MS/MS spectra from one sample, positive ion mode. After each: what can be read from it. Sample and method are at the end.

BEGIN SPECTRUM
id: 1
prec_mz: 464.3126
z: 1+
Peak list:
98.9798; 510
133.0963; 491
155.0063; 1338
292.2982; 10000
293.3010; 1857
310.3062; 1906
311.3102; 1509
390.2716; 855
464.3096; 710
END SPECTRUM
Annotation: C23H47NO6P+; most likely C23H46NO6P as [M+H]+. No structure assigned. Class: Glycerophospholipids. (p = 0.94). RT = 7.0 min.
Chance of each structure for C23H46NO6P [M+H]+: CCCCCC=CCC=CCCCCCCCCNCCOP(=O)(O)OCC(O)CO (in silico) (0.14); none of these (0.86)
Peak assignments: 464.3096 = precursor; 390.2716 = C20H41NO4P+; 310.3062 = C20H40NO+; 292.2982 = C20H38N+

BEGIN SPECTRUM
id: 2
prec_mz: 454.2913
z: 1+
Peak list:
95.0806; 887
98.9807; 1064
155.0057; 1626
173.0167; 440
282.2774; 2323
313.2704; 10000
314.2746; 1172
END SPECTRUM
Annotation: LPE 16:0, C21H44NO7P, [M+H]+; lysophosphatidylethanolamine by its class-specific fragments. RT = 6.7 min.
Peak assignments: 313.2704 = C19H37O3+; 282.2774 = C18H36NO+

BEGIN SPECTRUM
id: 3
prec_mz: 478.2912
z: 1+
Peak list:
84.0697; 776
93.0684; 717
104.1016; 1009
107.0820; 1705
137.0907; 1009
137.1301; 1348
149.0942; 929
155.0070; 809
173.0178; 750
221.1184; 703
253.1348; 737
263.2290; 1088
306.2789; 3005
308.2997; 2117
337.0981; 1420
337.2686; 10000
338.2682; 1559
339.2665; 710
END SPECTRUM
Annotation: Level 3: LPE 18:2 | C23H44NO7P | [M+H]+. The chain is known only by its carbons and double bonds. RT = 6.4 min.
Peak assignments: 337.2686 = C21H37O3+; 173.0178 = C3H10O6P+; 149.0942 = C10H13O+; 137.1301 = C10H17+; 93.0684 = C7H9+

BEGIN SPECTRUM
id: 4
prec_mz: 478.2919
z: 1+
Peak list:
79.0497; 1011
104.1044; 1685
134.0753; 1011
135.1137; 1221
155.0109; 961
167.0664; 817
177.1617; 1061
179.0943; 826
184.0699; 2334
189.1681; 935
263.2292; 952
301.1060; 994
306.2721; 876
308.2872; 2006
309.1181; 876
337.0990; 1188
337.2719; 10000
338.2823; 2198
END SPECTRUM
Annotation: Composition C23H45NO7P+; not identified further. Class: Glycerophospholipids. (p = 0.97). RT = 6.4 min.
Peak assignments: 337.2719 = C21H37O3+; 184.0699 = C9H12O4+•; 177.1617 = C13H21+

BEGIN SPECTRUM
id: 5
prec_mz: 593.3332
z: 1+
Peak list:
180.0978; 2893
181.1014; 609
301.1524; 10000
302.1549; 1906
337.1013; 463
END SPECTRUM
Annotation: C33H45N4O6+; most likely C33H44N4O6 as [M+H]+. No structure assigned. Class: Tetrapyrroles and derivatives. (p = 0.99). RT = 7.1 min.
Chance of each structure for C33H44N4O6 [M+H]+: Urobilinogen, CCC1=C(C)C(Cc2[nH]c(Cc3[nH]c(CC4NC(=O)C(C)=C4CC)c(C)c3CCC(=O)O)c(CCC(=O)O)c2C)NC1=O (0.45); none of these (0.55)
Peak assignments: 301.1524 = C17H21N2O3+

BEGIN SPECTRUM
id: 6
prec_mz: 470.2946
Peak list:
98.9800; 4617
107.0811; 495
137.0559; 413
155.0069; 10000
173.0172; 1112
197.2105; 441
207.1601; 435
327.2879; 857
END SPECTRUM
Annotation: Not annotated. RT = 7.0 min

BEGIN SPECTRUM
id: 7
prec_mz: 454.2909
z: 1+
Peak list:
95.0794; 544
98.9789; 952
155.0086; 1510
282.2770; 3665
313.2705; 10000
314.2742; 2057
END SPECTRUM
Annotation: Level 3: LPE 16:0 | C21H44NO7P | [M+H]+. The spectrum gives chain length, not branching or attachment site. RT = 6.6 min.
Peak assignments: 313.2705 = C19H37O3+; 282.2770 = C18H36NO+; 155.0086 = C3H8O5P+

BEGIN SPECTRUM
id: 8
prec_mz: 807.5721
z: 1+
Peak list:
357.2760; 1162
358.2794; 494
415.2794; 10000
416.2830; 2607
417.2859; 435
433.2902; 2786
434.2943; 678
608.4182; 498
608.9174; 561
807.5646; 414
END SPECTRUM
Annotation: Composition C48H80NaO8+; not identified further. Class: Steroids and steroid derivatives. (p = 1.00). RT = 6.2 min.
Peak assignments: 807.5646 = precursor; 357.2760 = C24H37O2+

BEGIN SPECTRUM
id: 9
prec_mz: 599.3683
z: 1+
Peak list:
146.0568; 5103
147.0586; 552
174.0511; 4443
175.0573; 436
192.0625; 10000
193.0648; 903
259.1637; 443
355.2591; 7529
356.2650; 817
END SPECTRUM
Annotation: C34H51N2O7+; most likely C34H47NO7 as [M+NH4]+. No structure assigned. Class: Steroids and steroid derivatives. (p = 0.95). RT = 6.4 min.
Chance of each structure for C34H47NO7 [M+NH4]+: CC(CCC(=O)O)C1CCC2C3C(O)CC4CC(OC(=O)CC5C(=O)Nc6ccccc65)CCC4(C)C3CC(O)C12C (in silico) (0.15); none of these (0.85)
Peak assignments: 355.2591 = C24H35O2+; 259.1637 = C12H23N2O4+; 192.0625 = C10H10NO3+

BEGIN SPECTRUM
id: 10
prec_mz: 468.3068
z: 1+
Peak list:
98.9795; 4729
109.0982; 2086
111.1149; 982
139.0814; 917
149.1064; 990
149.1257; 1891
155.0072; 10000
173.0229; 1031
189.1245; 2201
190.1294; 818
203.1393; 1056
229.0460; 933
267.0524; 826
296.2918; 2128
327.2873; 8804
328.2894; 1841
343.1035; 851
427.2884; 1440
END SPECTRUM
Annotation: Level 3: LPE 17:0 | C22H46NO7P | [M+H]+. RT = 6.8 min.
Peak assignments: 327.2873 = C20H39O3+; 296.2918 = C19H38NO+; 189.1245 = C13H17O+; 111.1149 = C8H15+

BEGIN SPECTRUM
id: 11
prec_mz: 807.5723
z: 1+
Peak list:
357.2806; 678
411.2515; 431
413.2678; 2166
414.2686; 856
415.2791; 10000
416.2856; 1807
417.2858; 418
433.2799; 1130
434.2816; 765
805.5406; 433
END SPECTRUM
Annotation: Composition C48H80NaO8+; not identified further. Class: Steroids and steroid derivatives. (p = 1.00). RT = 5.6 min

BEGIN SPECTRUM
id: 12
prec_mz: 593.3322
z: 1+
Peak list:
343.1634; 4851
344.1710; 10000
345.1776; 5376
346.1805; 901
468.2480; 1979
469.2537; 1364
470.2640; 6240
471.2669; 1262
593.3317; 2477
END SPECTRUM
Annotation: C33H45N4O6+; most likely C33H44N4O6 as [M+H]+. No structure assigned. Class: Tetrapyrroles and derivatives. (p = 0.99). RT = 4.4 min.
Chance of each structure for C33H44N4O6 [M+H]+: Urobilinogen, CCC1=C(C)C(Cc2[nH]c(Cc3[nH]c(CC4NC(=O)C(C)=C4CC)c(C)c3CCC(=O)O)c(CCC(=O)O)c2C)NC1=O (0.49); CCC1=C(C)C(Cc2[nH]c(Cc3[nH]c(CC4NC(=O)C(CC)=C4C)c(C)c3CCC(=O)O)c(CCC(=O)O)c2C)NC1=O (0.03); CCC=C(C)C(Cc1[nH]c(C=C2N=C(CC3NC(=O)C(C)=C3CC)C(C)=C2CCC(=O)O)c(CCC(=O)O)c1C)NC=O (0.03); none of these (0.45)
Peak assignments: 593.3317 = precursor; 470.2640 = C31H36NO3+; 469.2537 = C28H37O6+; 468.2480 = C31H34NO3+; 345.1776 = C19H25N2O4+; 344.1710 = C22H22N3O+

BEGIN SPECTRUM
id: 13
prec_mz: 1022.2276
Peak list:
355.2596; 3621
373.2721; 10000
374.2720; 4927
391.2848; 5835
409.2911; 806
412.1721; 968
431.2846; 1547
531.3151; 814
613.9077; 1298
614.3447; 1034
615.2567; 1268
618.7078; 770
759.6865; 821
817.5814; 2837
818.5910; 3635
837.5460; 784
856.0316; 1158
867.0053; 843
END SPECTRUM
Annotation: Unknown. RT = 5.1 min

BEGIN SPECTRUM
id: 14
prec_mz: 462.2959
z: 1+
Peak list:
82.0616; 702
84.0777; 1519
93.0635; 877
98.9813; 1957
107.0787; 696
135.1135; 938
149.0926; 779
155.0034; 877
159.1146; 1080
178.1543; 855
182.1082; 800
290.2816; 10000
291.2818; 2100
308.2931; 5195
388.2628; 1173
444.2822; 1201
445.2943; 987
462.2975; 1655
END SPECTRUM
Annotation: Composition C23H45NO6P+; not identified further. Class: Glycerophospholipids. (p = 0.91). RT = 6.6 min.
Peak assignments: 462.2975 = precursor; 444.2822 = C23H43NO5P+; 308.2931 = C20H38NO+; 290.2816 = C20H36N+; 159.1146 = C12H15+

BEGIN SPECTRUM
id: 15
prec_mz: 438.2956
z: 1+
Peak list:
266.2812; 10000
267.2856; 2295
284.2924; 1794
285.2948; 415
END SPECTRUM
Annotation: C21H45NO6P+; most likely C21H44NO6P as [M+H]+. No structure assigned. Class: Glycerophospholipids. (p = 0.97). RT = 6.8 min.
Peak assignments: 284.2924 = C18H38NO+; 266.2812 = C18H36N+

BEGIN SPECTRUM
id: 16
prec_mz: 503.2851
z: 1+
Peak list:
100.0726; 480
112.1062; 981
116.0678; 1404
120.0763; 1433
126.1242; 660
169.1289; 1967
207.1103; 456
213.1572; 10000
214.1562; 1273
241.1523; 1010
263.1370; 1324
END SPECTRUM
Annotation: Composition C26H39N4O6+; not identified further. (p = 0.96). RT = 4.2 min.
Peak assignments: 263.1370 = C14H19N2O3+; 241.1523 = C12H21N2O3+; 214.1562 = C15H20N+; 213.1572 = C11H21N2O2+; 207.1103 = C11H15N2O2+; 120.0763 = C3H10N3O2+

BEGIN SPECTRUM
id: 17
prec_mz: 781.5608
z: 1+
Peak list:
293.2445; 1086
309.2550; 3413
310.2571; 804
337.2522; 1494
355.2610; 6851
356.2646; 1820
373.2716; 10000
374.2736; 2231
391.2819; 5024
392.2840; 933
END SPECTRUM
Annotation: Composition C48H77O8+; not identified further. Class: Steroids and steroid derivatives. (p = 1.00). RT = 5.9 min.
Peak assignments: 391.2819 = C24H39O4+; 373.2716 = C24H37O3+; 355.2610 = C24H35O2+; 309.2550 = C23H33+; 293.2445 = C19H33O2+

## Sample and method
Sample origin: Mus musculus
Instrument: maXis
Material: feces
Strain: C57BL/6NHsd
Dataset: Letrozole Treated Mice Fecal Metabolome
Repository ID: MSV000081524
